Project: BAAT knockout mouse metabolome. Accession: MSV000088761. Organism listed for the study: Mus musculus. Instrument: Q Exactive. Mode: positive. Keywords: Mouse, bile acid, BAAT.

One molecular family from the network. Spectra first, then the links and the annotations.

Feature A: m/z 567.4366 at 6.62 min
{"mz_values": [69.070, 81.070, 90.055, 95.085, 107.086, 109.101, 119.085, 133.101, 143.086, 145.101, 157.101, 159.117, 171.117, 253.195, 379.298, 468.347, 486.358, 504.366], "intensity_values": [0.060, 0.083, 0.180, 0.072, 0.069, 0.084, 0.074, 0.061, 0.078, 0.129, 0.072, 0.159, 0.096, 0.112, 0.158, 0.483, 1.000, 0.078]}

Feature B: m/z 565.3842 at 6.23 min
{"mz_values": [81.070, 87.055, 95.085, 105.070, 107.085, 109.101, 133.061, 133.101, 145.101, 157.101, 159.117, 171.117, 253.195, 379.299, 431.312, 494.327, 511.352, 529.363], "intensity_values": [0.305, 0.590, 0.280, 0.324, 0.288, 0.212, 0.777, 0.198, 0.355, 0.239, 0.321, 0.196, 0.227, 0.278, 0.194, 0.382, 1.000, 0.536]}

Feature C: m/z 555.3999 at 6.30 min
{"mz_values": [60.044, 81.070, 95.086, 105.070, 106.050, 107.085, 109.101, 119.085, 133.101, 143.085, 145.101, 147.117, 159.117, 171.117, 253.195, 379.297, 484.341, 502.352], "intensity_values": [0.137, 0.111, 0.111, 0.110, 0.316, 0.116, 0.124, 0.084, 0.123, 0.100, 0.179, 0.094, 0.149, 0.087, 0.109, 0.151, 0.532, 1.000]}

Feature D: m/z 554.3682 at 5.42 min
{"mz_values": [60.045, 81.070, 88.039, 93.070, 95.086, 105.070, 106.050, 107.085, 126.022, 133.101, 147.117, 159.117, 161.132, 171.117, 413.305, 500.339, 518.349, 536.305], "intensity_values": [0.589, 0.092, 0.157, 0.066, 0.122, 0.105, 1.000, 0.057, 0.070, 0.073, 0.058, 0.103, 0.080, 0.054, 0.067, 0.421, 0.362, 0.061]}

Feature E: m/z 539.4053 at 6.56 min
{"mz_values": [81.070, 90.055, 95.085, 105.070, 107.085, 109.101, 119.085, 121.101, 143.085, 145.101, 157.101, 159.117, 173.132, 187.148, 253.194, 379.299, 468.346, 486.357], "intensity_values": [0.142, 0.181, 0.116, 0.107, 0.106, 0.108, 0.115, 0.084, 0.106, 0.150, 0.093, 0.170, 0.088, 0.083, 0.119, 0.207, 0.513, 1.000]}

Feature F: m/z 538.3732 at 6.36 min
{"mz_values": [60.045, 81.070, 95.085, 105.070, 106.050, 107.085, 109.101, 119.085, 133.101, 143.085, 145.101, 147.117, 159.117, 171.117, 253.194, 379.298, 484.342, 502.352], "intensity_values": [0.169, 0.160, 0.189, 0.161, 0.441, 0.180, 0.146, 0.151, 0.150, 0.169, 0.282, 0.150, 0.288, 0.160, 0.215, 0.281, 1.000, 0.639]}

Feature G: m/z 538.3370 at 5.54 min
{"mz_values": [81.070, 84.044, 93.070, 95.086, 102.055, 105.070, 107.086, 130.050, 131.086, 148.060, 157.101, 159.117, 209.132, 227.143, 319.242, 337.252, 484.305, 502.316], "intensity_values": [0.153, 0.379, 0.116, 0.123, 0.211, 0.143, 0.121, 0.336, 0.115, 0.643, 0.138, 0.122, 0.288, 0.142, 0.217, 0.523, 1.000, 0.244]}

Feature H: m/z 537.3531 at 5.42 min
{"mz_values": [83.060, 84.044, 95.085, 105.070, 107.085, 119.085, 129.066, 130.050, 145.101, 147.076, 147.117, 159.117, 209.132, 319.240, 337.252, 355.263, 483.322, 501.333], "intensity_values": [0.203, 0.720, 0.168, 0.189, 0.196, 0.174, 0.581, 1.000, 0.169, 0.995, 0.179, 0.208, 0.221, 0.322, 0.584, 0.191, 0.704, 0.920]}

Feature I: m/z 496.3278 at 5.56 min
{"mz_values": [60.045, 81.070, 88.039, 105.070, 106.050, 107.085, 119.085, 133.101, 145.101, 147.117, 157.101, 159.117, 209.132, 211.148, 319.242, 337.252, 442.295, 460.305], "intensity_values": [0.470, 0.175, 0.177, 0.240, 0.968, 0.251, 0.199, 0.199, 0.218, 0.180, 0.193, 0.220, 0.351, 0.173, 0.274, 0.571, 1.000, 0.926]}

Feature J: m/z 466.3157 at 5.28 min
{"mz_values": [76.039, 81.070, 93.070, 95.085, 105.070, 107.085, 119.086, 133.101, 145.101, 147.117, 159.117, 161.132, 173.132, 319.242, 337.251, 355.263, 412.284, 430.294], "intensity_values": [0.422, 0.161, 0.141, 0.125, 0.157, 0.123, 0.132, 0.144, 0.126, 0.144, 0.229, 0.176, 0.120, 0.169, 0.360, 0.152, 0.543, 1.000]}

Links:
G vs I: delta m/z 42.009, +C2H2O
G vs H: delta m/z 0.984, +O -HN
I vs J: delta m/z 30.012, +CH2O
F vs I: delta m/z 42.045, +C3H6
D vs I: delta m/z 58.040, +C3H6O
C vs F: delta m/z 17.027, +H3N
B vs F: delta m/z 27.011, +CHN
C vs E: delta m/z 15.995, +O
A vs E: delta m/z 28.031, +C2H4

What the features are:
G: Level 2: Glu-CA | C29H47NO8 | [M+H]+ | CC12C(O)CC3C(C(O)CC4CC(O)CCC43C)C1CCC2C(C)CCC(=O)NC(CCC(=O)O)C(=O)O The isomer Glu-aMCA (CC(CCC(=O)NC(CCC(=O)O)C(=O)O)C1CCC2C3C(O)C(O)C4CC(O)CCC4(C)C3CCC12C) fits about as well.
I: Tentative: Ser-CA (C27H45NO7, [M+H]+), CC(CCC(=O)NC(CO)C(=O)O)C1CCC2C3C(O)CC4CC(O)CCC4(C)C3CC(O)C12C, or a close isomer. Alternative with the same formula: Ser-aMCA (CC(CCC(=O)NC(CO)C(=O)O)C1CCC2C3C(O)C(O)C4CC(O)CCC4(C)C3CCC12C).
H: Peaks explained: 147.076 C5H11N2O3+, 130.050 C5H8NO3+. C29H49N2O7+; most likely C29H48N2O7 as [M+H]+. No structure assigned. Likely class: Steroids and steroid derivatives.
J: [M+H]+ of glycocholic acid (C26H43NO6); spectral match. CC(CCC(=O)NCC(=O)O)C1CCC2C3C(O)CC4CC(O)CCC4(C)C3CC(O)C12C Alternative with the same formula: glycohyocholic acid (CC(CCC(=O)NCC(=O)O)C1CCC2C3C(O)C(O)C4CC(O)CCC4(C)C3CCC12C).
F: C30H52NO7+; most likely C30H51NO7 as [M+H]+. No structure assigned.
D: C30H52NO8+; most likely C30H51NO8 as [M+H]+. No structure assigned.
C: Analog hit: trihydroxycholestanoic acid | CC(CCCC(C)C1CCC2C3C(O)CC4CC(O)CCC4(C)C3CC(O)C12C)C(=O)O | [M+NH4]+ | delta +87.0320 | +C3H5NO2. (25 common, 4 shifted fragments) Ion C30H55N2O7+, neutral C30H51NO7. Treat the relationship as a lead only.
B: C31H53N2O7+; most likely C31H52N2O7 as [M+H]+. No structure assigned.
E: Fragments: 486.357 C30H48NO4+, 468.346 C30H46NO3+, 379.299 C27H39O+. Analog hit: trihydroxycholestanoic acid | CC(CCCC(C)C1CCC2C3C(O)CC4CC(O)CCC4(C)C3CC(O)C12C)C(=O)O | [M+NH4]+ | delta +71.0371 | +C3H5NO. (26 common, 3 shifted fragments) Ion C30H55N2O6+, neutral C30H51NO6. Likely change: an alanine-size residue added. The scaffold is a hypothesis.
A: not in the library; C32H55NO6 as [M+NH4]+, related to E by +C2H4.
